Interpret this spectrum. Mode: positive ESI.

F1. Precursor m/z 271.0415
mz: 90.034, abundance: 1.6, label: C6H4N+ | mz: 101.017, abundance: 1.4, label: C3H5N2S+ | mz: 103.032, abundance: 1.0, label: C3H7N2S+ | mz: 126.010, abundance: 100.0, label: C6H5ClN+ | mz: 186.014, abundance: 3.9, label: C8H9ClNS+ (C2H3N3O lost) | mz: 192.059, abundance: 2.1, label: C9H10N3S+ (CH2ClNO lost) | mz: 228.036, abundance: 33.2, label: C9H11ClN3S+ (HNCO lost) | mz: 254.015, abundance: 46.7, label: C10H9ClN3OS+ (NH3 lost) | mz: 271.041, abundance: 12.7, label: precursor
What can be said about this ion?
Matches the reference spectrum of Thiacloprid-amide. Formula C10H11ClN4OS, ion [M+H]+, structure NC(=O)N=C1SCCN1Cc1ccc(Cl)nc1. Stereochemistry is not determined.
